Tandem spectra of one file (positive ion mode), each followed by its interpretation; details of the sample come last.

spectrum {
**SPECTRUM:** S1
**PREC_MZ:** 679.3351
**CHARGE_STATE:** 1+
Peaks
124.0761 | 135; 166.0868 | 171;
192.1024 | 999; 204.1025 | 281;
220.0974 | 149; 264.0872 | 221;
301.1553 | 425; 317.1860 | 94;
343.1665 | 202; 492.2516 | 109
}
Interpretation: No annotation. Observed at 948 s.

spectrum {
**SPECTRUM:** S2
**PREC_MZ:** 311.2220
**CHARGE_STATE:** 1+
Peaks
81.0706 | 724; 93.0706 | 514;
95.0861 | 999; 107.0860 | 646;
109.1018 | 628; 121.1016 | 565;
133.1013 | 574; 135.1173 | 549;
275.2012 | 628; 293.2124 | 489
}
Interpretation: Fragments: 109.1018 C8H13+, 107.0860 C8H11+, 95.0861 C7H11+, 81.0706 C6H9+. Ion formula C18H31O4+; adduct and structure open. Observed at 947 s.
Structure candidates for C18H30O4 [M+H]+, most likely first: 5% Sterebin A, CC(=O)C=CC1C(C)(O)C(O)C(O)C2C(C)(C)CCCC21C; 95% something else

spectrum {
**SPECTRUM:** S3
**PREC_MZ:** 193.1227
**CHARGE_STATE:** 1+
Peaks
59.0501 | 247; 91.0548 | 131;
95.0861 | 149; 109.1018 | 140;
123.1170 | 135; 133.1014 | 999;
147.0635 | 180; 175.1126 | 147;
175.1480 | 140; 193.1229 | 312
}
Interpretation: Ion formula C12H17O2+; adduct and structure open. Observed at 947 s.

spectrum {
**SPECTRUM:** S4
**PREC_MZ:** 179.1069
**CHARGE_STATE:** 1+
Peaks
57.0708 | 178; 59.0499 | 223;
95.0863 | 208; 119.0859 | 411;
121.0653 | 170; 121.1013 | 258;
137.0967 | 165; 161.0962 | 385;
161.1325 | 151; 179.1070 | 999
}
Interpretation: Ion formula C11H15O2+; adduct and structure open. Observed at 947 s.

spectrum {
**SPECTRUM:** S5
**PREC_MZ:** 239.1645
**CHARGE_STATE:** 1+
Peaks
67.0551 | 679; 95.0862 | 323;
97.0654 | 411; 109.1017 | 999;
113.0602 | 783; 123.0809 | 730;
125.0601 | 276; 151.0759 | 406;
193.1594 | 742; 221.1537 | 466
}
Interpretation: Main product ions: 193.1594 C13H21O+, 113.0602 C6H9O2+, 109.1017 C8H13+. Ion formula C14H23O3+; adduct and structure open. Observed at 947 s.

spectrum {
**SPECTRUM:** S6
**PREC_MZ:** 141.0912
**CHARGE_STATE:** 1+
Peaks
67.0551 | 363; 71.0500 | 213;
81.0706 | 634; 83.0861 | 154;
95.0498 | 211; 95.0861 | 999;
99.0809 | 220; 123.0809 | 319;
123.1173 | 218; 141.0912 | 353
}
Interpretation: Ion formula C8H13O2+; adduct and structure open. Observed at 949 s.

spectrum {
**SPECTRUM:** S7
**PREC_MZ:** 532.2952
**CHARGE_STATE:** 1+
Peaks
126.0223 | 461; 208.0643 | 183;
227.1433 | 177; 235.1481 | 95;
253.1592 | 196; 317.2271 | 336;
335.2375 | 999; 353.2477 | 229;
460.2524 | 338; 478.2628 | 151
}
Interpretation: C26H46NO8S+; most likely C26H45NO8S as [M+H]+. No structure assigned. Observed at 949 s.
Structure candidates for C26H45NO8S [M+H]+, most likely first: 5% CC(CCC(=O)NCCS(=O)(=O)O)C1CCC2C3C(O)CC4C(O)C(O)CCC4(C)C3CC(O)C12C; 4% CC(CCC(=O)NCCS(=O)(=O)O)C1CCC2C3C(O)C(O)C4CC(O)CCC4(C)C3CC(O)C12C (in silico); 4% CC(CCC(=O)NCCS(=O)(=O)O)C1CCC2(O)C3C(O)CC4CC(O)CC(O)C4(C)C3CCC12C; 87% something else

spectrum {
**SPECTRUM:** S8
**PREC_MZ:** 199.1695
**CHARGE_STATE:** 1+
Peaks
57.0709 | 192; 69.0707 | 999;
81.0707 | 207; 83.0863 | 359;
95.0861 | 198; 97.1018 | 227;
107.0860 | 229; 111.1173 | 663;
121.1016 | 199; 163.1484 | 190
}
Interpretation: Fragment formulas: 111.1173 C8H15+, 107.0860 C8H11+, 97.1018 C7H13+, 83.0863 C6H11+, 81.0707 C6H9+, 69.0707 C5H9+. C12H23O2+; most likely C12H22O2 as [M+H]+. No structure assigned. Observed at 947 s.

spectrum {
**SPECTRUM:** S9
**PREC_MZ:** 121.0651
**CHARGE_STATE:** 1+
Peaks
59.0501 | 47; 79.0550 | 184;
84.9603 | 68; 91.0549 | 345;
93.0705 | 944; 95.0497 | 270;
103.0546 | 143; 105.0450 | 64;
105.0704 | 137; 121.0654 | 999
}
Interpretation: Ion formula C8H9O+; adduct and structure open. Observed at 948 s.

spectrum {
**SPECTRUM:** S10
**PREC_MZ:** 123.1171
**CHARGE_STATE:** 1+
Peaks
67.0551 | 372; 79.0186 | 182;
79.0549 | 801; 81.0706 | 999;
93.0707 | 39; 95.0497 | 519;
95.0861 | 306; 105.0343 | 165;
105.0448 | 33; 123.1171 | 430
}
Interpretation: Ion formula C9H15+; adduct and structure open. Observed at 948 s.

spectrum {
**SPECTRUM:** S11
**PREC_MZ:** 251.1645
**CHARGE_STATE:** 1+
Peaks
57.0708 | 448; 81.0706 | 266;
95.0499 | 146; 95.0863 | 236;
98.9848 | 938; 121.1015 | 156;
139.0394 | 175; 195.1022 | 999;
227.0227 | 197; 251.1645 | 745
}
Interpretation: C15H23O3+; most likely C15H22O3 as [M+H]+. No structure assigned. Observed at 946 s.
Structure candidates for C15H22O3 [M+H]+, most likely first: 12% 3,5-Di-Tert-Butyl-4-Hydroxybenzoic Acid, CC(C)(C)c1cc(C(=O)O)cc(C(C)(C)C)c1O; 88% something else

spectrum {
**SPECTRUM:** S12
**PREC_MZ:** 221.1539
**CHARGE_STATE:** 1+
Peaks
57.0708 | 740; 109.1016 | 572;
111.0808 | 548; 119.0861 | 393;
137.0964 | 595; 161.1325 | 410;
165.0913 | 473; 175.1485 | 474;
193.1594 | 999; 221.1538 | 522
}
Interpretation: Assigned ions: 193.1594 C13H21O+, 175.1485 C13H19+, 137.0964 C9H13O+, 111.0808 C7H11O+, 109.1016 C8H13+, 57.0708 C4H9+. Ion formula C14H21O2+; adduct and structure open. Observed at 949 s.

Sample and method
Species: Mus musculus
Instrument: Q-Exactive
Preparation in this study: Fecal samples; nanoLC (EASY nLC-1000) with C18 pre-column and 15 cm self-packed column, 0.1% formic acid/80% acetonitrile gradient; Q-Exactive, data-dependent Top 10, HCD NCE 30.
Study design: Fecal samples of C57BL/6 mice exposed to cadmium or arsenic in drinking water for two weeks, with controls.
Medium: drinking water
Strain: C57BL/6
Time: 2 weeks exposure
Material: feces
Method: nanoLC Q-Exactive positive DDA
Project: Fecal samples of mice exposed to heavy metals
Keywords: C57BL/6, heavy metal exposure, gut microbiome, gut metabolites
